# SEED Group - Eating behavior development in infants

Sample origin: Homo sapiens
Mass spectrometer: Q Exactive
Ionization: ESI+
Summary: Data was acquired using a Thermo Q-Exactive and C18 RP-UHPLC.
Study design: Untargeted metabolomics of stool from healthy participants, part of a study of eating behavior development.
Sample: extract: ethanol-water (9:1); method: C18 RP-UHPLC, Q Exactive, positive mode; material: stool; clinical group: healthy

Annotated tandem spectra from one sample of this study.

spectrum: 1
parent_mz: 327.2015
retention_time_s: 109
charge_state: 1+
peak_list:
  - [59.0496, 4]
  - [71.0495, 3]
  - [73.0287, 4]
  - [87.0442, 10, "C4H7O2+"]
  - [89.0598, 100, "C4H9O2+ from *CCOCCO"]
  - [103.0391, 37, "C4H7O3+"]
  - [103.0753, 7, "C5H11O2+"]
  - [107.0704, 3]
  - [131.0705, 3]
  - [133.0860, 54]
  - [147.0652, 3]
  - [163.0968, 2]
  - [177.1124, 10, "C8H17O4+ from *CCOCCOCCOCCO"]
  - [191.0915, 3]
  - [226.9152, 3]
  - [235.1176, 3]
  - [239.1496, 4]
  - [263.9048, 3]
  - [265.1283, 8, "C11H21O7+ loss of C3H10O"]
  - [283.1751, 10, "C12H27O7+ loss of C2H4O"]
  - [298.9358, 3]
  - [327.2019, 4, "precursor"]
Assignment: heptaethylene glycol, OCCOCCOCCOCCOCCOCCOCCO; C14H30O8, [M+H]+. No standard was run. Likely class: Organooxygen compounds. (p = 0.95).
Chance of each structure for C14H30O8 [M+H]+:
heptaethylene glycol, OCCOCCOCCOCCOCCOCCOCCO: 0.95
none of these: 0.05

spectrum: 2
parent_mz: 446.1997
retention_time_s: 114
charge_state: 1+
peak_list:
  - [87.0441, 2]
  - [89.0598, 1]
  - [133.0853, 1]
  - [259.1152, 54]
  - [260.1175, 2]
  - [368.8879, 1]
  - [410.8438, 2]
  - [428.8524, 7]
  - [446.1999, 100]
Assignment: No annotation.

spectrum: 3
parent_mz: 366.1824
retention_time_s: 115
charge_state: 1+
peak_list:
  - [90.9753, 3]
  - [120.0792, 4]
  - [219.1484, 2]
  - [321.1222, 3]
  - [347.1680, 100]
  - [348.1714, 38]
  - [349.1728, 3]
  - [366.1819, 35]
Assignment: Unassigned.

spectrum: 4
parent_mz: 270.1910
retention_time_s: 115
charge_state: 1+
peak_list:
  - [59.0496, 71, "C3H7O+"]
  - [73.0288, 4, "C3H5O2+"]
  - [84.9598, 10]
  - [87.0443, 4, "C4H7O2+"]
  - [89.0598, 76, "C4H9O2+"]
  - [103.0754, 100, "C5H11O2+ from *CCOCCOC"]
  - [109.1016, 2]
  - [110.0714, 12]
  - [133.0860, 46]
  - [135.0037, 3]
  - [147.1018, 22, "C7H15O3+ from *CCOCCOCCOC"]
  - [177.1127, 5, "C8H17O4+ loss of C3H11NO2"]
  - [190.0677, 5]
  - [209.0236, 4]
  - [219.0174, 2]
  - [230.9321, 3]
  - [233.9183, 4]
  - [242.9227, 5]
  - [253.1644, 55, "C11H25O6+ loss of NH3"]
  - [254.1691, 4]
Assignment: 2,5,8,11,14-Pentaoxahexadecan-16-ol, COCCOCCOCCOCCOCCO; C11H24O6, [M+NH4]+. No standard was run. (p = 0.91).
Chance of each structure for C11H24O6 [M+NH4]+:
2,5,8,11,14-Pentaoxahexadecan-16-ol, COCCOCCOCCOCCOCCO: 0.91
none of these: 0.09

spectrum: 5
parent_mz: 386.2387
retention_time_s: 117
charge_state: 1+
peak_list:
  - [59.0496, 3]
  - [70.0655, 3]
  - [84.9599, 3]
  - [87.0442, 27, "C4H7O2+"]
  - [89.0598, 44, "C4H9O2+"]
  - [103.0390, 100, "C4H7O3+"]
  - [103.0754, 3]
  - [121.0859, 2]
  - [129.0545, 11, "C6H9O3+"]
  - [131.0707, 12, "C6H11O3+"]
  - [133.0860, 51]
  - [147.0652, 42, "C6H11O4+"]
  - [163.0966, 7, "C7H15O4+"]
  - [176.9381, 3]
  - [177.1124, 6, "C8H17O4+"]
  - [191.0917, 22, "C8H15O5+"]
  - [204.9335, 3]
  - [207.1231, 9, "C9H19O5+"]
  - [214.9181, 6]
  - [232.9287, 24]
  - [235.1177, 16]
  - [250.9380, 13]
  - [279.1431, 3]
  - [295.1731, 3]
  - [305.1584, 3]
  - [323.1696, 30, "C14H27O8+ loss of C2H9NO"]
  - [341.1805, 17, "C14H29O9+ loss of C2H7N"]
  - [386.2386, 31, "precursor"]
Assignment: C16H36NO9+; most likely C16H32O9 as [M+NH4]+. No structure assigned. (p = 0.93).
Chance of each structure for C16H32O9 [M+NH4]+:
CCOC(=O)COCCOCCOCCOCCOCCOCCO: 0.14
none of these: 0.86

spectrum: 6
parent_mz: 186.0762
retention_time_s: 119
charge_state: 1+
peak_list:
  - [55.9349, 6]
  - [56.9653, 18]
  - [60.0449, 5, "C2H6NO+"]
  - [70.0654, 5, "C4H8N+"]
  - [71.0495, 7, "C4H7O+"]
  - [81.0700, 4, "C6H9+"]
  - [84.0445, 44, "C4H6NO+"]
  - [84.9598, 77]
  - [85.0284, 5, "C4H5O2+"]
  - [85.0648, 9, "C5H9O+"]
  - [86.0602, 15, "C4H8NO+"]
  - [98.0601, 9, "C5H8NO+ loss of C3H4O3"]
  - [102.9704, 16]
  - [120.9808, 7]
  - [123.1169, 13]
  - [123.9454, 5]
  - [124.0396, 7, "C6H6NO2+ loss of C2H6O2"]
  - [126.0550, 100, "C6H8NO2+ loss of C2H4O2"]
  - [130.0863, 5, "C6H12NO2+ loss of C2O2"]
  - [140.1069, 15]
  - [140.1433, 13]
  - [143.9970, 10]
  - [144.0656, 18, "C6H10NO3+ loss of C2H2O"]
  - [162.0078, 7]
  - [163.9405, 6]
  - [163.9625, 12]
  - [168.0658, 7, "C8H10NO3+ loss of H2O"]
  - [186.0764, 15, "precursor"]
Assignment: The ion is C8H12NO4+. (p = 1.00).
Chance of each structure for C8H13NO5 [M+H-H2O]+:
CC(=O)NC1C2OCC(O2)C(O)C1O: 0.16
none of these: 0.84

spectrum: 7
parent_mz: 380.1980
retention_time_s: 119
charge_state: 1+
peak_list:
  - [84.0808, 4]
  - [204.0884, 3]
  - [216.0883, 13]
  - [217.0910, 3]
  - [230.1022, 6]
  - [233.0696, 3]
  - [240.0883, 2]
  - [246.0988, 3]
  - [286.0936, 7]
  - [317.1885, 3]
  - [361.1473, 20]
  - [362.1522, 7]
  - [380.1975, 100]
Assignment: Not annotated.

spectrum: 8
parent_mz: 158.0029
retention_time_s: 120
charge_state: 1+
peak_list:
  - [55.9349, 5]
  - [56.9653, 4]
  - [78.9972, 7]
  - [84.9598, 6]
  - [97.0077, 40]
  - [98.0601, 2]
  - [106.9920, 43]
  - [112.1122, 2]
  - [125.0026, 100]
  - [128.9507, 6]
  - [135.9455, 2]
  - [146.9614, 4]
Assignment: Unknown.

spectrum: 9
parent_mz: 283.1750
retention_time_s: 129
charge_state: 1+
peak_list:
  - [57.0703, 2]
  - [69.0701, 2]
  - [73.0287, 3]
  - [81.0701, 2]
  - [87.0441, 2, "C4H7O2+"]
  - [89.0597, 100, "C4H9O2+ from *CCOCCO"]
  - [90.0629, 3]
  - [107.0703, 2]
  - [133.0859, 40]
  - [177.1121, 13, "C8H17O4+ from *CCOCCOCCOCCO"]
  - [182.0702, 2]
Assignment: [M+H]+ of Hexaethylene glycol (C12H26O7); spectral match. OCCOCCOCCOCCOCCOCCO

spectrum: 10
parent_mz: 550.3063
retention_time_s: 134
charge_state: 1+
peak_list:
  - [87.0441, 4, "C4H7O2+"]
  - [89.0598, 100, "C4H9O2+"]
  - [133.0860, 64]
  - [177.1122, 19, "C8H17O4+"]
  - [221.1386, 3]
  - [283.1748, 3]
  - [327.2005, 3]
  - [371.2278, 36, "C16H35O9+"]
  - [372.2312, 3]
  - [447.3476, 2]
Assignment: C22H48NO14+; most likely C22H44O14 as [M+NH4]+. No structure assigned. (p = 0.99).
Chance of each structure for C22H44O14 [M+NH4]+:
OCCOCCOCCOCCOCCOCCOCCOCCOC1OC(CO)C(O)C(O)C1O (in silico): 0.20
none of these: 0.80

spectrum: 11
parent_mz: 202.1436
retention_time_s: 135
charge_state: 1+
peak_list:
  - [56.9653, 5]
  - [69.0702, 14, "C5H9+"]
  - [70.0654, 8, "C4H8N+"]
  - [72.0448, 4, "C3H6NO+"]
  - [72.0811, 7, "C4H10N+"]
  - [73.0287, 11, "C3H5O2+"]
  - [74.0602, 5, "C3H8NO+"]
  - [82.0653, 7, "C5H8N+"]
  - [84.0445, 4, "C4H6NO+"]
  - [84.9598, 11]
  - [85.0286, 4, "C4H5O2+"]
  - [86.0602, 7, "C4H8NO+"]
  - [86.0966, 52, "C5H12N+"]
  - [87.0442, 6, "C4H7O2+"]
  - [98.0601, 11, "C5H8NO+"]
  - [99.0441, 7, "C5H7O2+"]
  - [100.0758, 9, "C5H10NO+"]
  - [112.1121, 7, "C7H14N+ loss of C3H6O3"]
  - [116.0707, 60, "C5H10NO2+ loss of C5H10O"]
  - [117.0547, 9, "C5H9O3+ loss of C5H11N"]
  - [118.0863, 7, "C5H12NO2+ loss of C5H8O"]
  - [124.1120, 4, "C8H14N+ loss of C2H6O3"]
  - [142.1228, 51, "C8H16NO+ loss of C2H4O2"]
  - [156.1389, 3, "C9H18NO+ loss of CH2O2"]
  - [156.1746, 4]
  - [174.1490, 5, "C9H20NO2+ loss of CO"]
  - [184.1333, 37, "C10H18NO2+ loss of H2O"]
  - [202.1438, 100, "precursor"]
Assignment: The ion is C10H20NO3+. (p = 0.99)

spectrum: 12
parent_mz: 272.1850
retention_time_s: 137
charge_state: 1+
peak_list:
  - [58.0656, 100, "C3H8N+"]
  - [79.0544, 3]
  - [81.0701, 15, "C6H9+"]
  - [84.0809, 7, "C5H10N+"]
  - [84.9599, 5]
  - [95.0855, 3]
  - [115.0390, 7, "C5H7O3+"]
  - [123.1169, 31, "C9H15+"]
  - [124.9523, 7]
  - [137.0573, 9]
  - [140.1434, 10, "C9H18N+"]
  - [142.9629, 4]
  - [177.0223, 3]
  - [192.9109, 5]
  - [195.0629, 9]
  - [213.0560, 2]
  - [227.0604, 3]
  - [245.0110, 2]
  - [245.0453, 6]
  - [245.0675, 2]
  - [248.9006, 3]
  - [266.9114, 2]
  - [272.1855, 97, "precursor"]
Assignment: C14H26NO4+; most likely C14H25NO4 as [M+H]+. No structure assigned. (p = 0.93).
Chance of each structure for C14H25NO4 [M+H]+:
COC(=O)CCC(=O)OC1CC(C)(C)NC(C)(C)C1: 0.25
CC1(C)CC(OC(=O)CCCC(=O)O)CC(C)(C)N1: 0.23
CC(CC(=O)OC1CC(C)(C)NC(C)(C)C1)C(=O)O: 0.04
none of these: 0.48

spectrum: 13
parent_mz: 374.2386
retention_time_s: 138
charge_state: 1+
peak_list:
  - [59.0496, 5, "C3H7O+"]
  - [73.0287, 3]
  - [73.0651, 3]
  - [87.0442, 100, "C4H7O2+"]
  - [88.0475, 2]
  - [89.0598, 60, "C4H9O2+"]
  - [95.0492, 2]
  - [103.0391, 2]
  - [103.0753, 5, "C5H11O2+"]
  - [107.0703, 3]
  - [113.0597, 5, "C6H9O2+"]
  - [117.0911, 2]
  - [121.0859, 2]
  - [131.0704, 32, "C6H11O3+"]
  - [133.0860, 33]
  - [175.0966, 12, "C8H15O4+"]
  - [177.1122, 9, "C8H17O4+"]
  - [207.1226, 3]
  - [219.1230, 10]
  - [239.1490, 6, "C10H23O6+"]
  - [269.1596, 2]
  - [283.1749, 10, "C12H27O7+ loss of C3H9NO2"]
  - [307.1743, 3]
Assignment: C15H36NO9+; most likely C15H32O9 as [M+NH4]+. No structure assigned. (p = 0.93).
Chance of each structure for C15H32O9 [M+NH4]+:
OCCOCCOCCOCCOCCOCCOCC(O)CO: 0.16
none of these: 0.84

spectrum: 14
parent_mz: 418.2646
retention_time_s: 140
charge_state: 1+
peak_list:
  - [57.0340, 6, "C3H5O+"]
  - [59.0496, 3]
  - [75.0443, 5, "C3H7O2+"]
  - [87.0442, 25, "C4H7O2+"]
  - [89.0598, 100, "C4H9O2+"]
  - [90.0630, 2]
  - [99.0440, 2]
  - [101.0597, 15, "C5H9O2+"]
  - [103.0390, 15, "C4H7O3+"]
  - [104.0424, 2]
  - [107.0704, 4]
  - [119.0703, 7, "C5H11O3+"]
  - [131.0704, 5, "C6H11O3+"]
  - [133.0860, 64]
  - [140.0684, 5]
  - [145.0861, 6, "C7H13O3+"]
  - [147.0655, 2]
  - [163.0967, 5, "C7H15O4+"]
  - [175.0963, 3]
  - [177.0223, 2]
  - [177.1123, 16, "C8H17O4+"]
  - [195.1228, 3]
  - [207.1230, 3]
  - [221.1385, 2]
  - [251.1490, 2]
  - [283.1743, 2]
  - [327.2005, 3]
  - [401.2383, 18, "C17H37O10+ loss of NH3"]
Assignment: C17H40NO10+; most likely C17H36O10 as [M+NH4]+. No structure assigned. Likely class: Glycerolipids. (p = 0.97).
Chance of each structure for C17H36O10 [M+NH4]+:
OCCOCCOCCOCCOCCOCC(O)COCCOCCO (in silico): 0.08
OCCOCCOCCOCCOCC(O)COCCOCCOCCO (in silico): 0.07
none of these: 0.85

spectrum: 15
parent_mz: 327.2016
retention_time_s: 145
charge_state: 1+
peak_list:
  - [73.0287, 5, "C3H5O2+"]
  - [87.0441, 4, "C4H7O2+"]
  - [89.0598, 100, "C4H9O2+ from *CCOCCO"]
  - [107.0704, 2]
  - [133.0860, 48]
  - [177.1123, 8, "C8H17O4+ from *CCOCCOCCOCCO"]
  - [182.0496, 19]
  - [205.0908, 4]
  - [208.0289, 26]
  - [246.0771, 5]
  - [283.1750, 4, "C12H27O7+ loss of C2H4O"]
  - [327.2034, 3, "precursor"]
Assignment: heptaethylene glycol, OCCOCCOCCOCCOCCOCCOCCO; C14H30O8, [M+H]+. No standard was run. (p = 0.97).
Chance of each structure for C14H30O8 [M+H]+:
heptaethylene glycol, OCCOCCOCCOCCOCCOCCOCCO: 0.97
none of these: 0.03

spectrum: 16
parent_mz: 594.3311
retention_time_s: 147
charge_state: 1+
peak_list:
  - [87.0441, 6, "C4H7O2+"]
  - [89.0598, 100, "C4H9O2+"]
  - [133.0860, 66]
  - [177.1122, 18, "C8H17O4+"]
  - [221.1386, 3]
  - [327.2012, 2]
  - [415.2540, 24, "C18H39O10+"]
  - [447.3466, 2]
Assignment: C24H52NO15+; most likely C24H48O15 as [M+NH4]+. No structure assigned. Likely class: Organooxygen compounds. (p = 0.99).
Chance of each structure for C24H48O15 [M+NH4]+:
OCCOCCOCCOCCOCCOCCOCCOCCOCCOC1OC(CO)C(O)C(O)C1O (in silico): 0.21
none of these: 0.79

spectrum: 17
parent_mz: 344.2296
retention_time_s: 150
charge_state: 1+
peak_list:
  - [87.0442, 11, "C4H7O2+"]
  - [89.0598, 100, "C4H9O2+ from *CCOCCO"]
  - [105.0334, 3]
  - [133.0860, 62]
  - [163.0750, 2]
  - [177.1123, 15, "C8H17O4+ from *CCOCCOCCOCCO"]
  - [232.9286, 7]
  - [239.1486, 3]
  - [250.9389, 3]
  - [283.1744, 3]
  - [327.2013, 27, "C14H31O8+ loss of NH3"]
Assignment: heptaethylene glycol, OCCOCCOCCOCCOCCOCCOCCO; C14H30O8, [M+NH4]+. No standard was run. Likely class: Organooxygen compounds. (p = 0.95).
Chance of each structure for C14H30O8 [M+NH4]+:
heptaethylene glycol, OCCOCCOCCOCCOCCOCCOCCO: 0.95
none of these: 0.05

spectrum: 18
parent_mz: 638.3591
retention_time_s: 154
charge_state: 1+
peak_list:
  - [87.0441, 8, "C4H7O2+"]
  - [89.0597, 100, "C4H9O2+"]
  - [131.0703, 3]
  - [133.0859, 62]
  - [177.1121, 17, "C8H17O4+"]
  - [221.1384, 3]
  - [459.2801, 13, "C20H43O11+"]
Assignment: C26H56NO16+; most likely C26H52O16 as [M+NH4]+. No structure assigned. (p = 0.97).
Chance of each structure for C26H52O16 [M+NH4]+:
OCCOCCOCCOCCOCCOCCOCCOCCOCCOCCOC1OC(CO)C(O)C(O)C1O (in silico): 0.18
OCCOCCOCCOCCOCCOCCOCCOCCOCCOCCOCC1OC(O)C(O)C(O)C1O: 0.04
none of these: 0.78

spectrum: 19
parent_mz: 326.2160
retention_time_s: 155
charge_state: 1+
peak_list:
  - [73.0286, 5, "C3H5O2+"]
  - [87.0441, 12, "C4H7O2+"]
  - [89.0597, 100, "C4H9O2+"]
  - [115.0753, 12, "C6H11O2+"]
  - [133.0859, 62]
  - [177.1121, 9, "C8H17O4+"]
  - [221.1385, 3]
  - [309.1893, 2]
  - [326.2170, 29, "precursor"]
Assignment: C14H32NO7+; most likely C14H28O7 as [M+NH4]+. No structure assigned. (p = 0.93).
Chance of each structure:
21-Crown-7, C1COCCOCCOCCOCCOCCOCCO1 as [M+NH4]+: 0.45
C=COCCOCCOCCOCCOCCOCCO as [M+NH4]+: 0.12
2-methyl-1,3,6,9,12,15,18-heptaoxacycloicosane, CC1OCCOCCOCCOCCOCCOCCO1 as [M+NH4]+: 0.07
NCCOCCOCCOCCOCCOCCOCCO as [M+H]+: 0.03
none of these: 0.33

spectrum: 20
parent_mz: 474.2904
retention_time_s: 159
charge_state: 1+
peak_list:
  - [59.0496, 3]
  - [87.0441, 35, "C4H7O2+"]
  - [89.0597, 75, "C4H9O2+"]
  - [103.0390, 100, "C4H7O3+"]
  - [103.0752, 3]
  - [107.0706, 2]
  - [113.0596, 3]
  - [119.0704, 2]
  - [121.0858, 4]
  - [131.0703, 14, "C6H11O3+"]
  - [133.0859, 60]
  - [147.0652, 14, "C6H11O4+"]
  - [163.0965, 4]
  - [175.0965, 8, "C8H15O4+"]
  - [177.1121, 18, "C8H17O4+"]
  - [191.0913, 6, "C8H15O5+"]
  - [207.1228, 6, "C9H19O5+"]
  - [221.1385, 3]
  - [235.1176, 7, "C10H19O6+"]
  - [383.2274, 2]
  - [429.2332, 17, "C18H37O11+ loss of C2H7N"]
  - [447.3492, 2]
  - [474.2901, 8, "precursor"]
Assignment: C20H44NO11+; most likely C20H40O11 as [M+NH4]+. No structure assigned. (p = 0.98).
Chance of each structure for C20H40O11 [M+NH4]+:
CCOC(=O)COCCOCCOCCOCCOCCOCCOCCOCCO (in silico): 0.19
none of these: 0.81

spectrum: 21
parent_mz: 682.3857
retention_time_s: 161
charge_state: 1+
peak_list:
  - [87.0441, 9, "C4H7O2+"]
  - [89.0597, 100, "C4H9O2+"]
  - [131.0703, 3]
  - [133.0859, 62]
  - [177.1121, 17, "C8H17O4+"]
  - [221.1385, 3]
  - [503.3059, 8, "C22H47O12+"]
Assignment: C28H60NO17+; most likely C28H56O17 as [M+NH4]+. No structure assigned. (p = 0.94).
Chance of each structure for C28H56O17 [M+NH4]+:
OCCOCCOCCOCCOCCOCCOCCOCCOCCOCCOCCOC1OC(CO)C(O)C(O)C1O (in silico): 0.16
none of these: 0.84

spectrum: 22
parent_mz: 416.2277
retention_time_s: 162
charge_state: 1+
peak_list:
  - [58.0655, 3]
  - [73.0287, 3]
  - [81.0701, 12, "C6H9+"]
  - [84.0809, 9, "C5H10N+"]
  - [87.0441, 14, "C4H7O2+"]
  - [89.0598, 90, "C4H9O2+"]
  - [90.0630, 6]
  - [99.0440, 4]
  - [102.0914, 8, "C5H12NO+"]
  - [103.0390, 18, "C4H7O3+"]
  - [107.0701, 2]
  - [115.0390, 8, "C5H7O3+"]
  - [123.1168, 43, "C9H15+"]
  - [131.0704, 4, "C6H11O3+"]
  - [133.0860, 46]
  - [134.0894, 4]
  - [145.0496, 22, "C6H9O4+"]
  - [147.0655, 2]
  - [159.0653, 14, "C7H11O4+"]
  - [162.0760, 4, "C6H12NO4+"]
  - [175.0970, 3]
  - [176.0920, 3]
  - [177.1122, 9, "C8H17O4+"]
  - [202.1074, 100, "C9H16NO4+"]
  - [203.1108, 4]
  - [216.1233, 50, "C10H18NO4+"]
  - [228.1232, 4]
  - [416.2279, 46, "precursor"]
Assignment: C20H34NO8+; most likely C20H33NO8 as [M+H]+. No structure assigned. (p = 0.93)
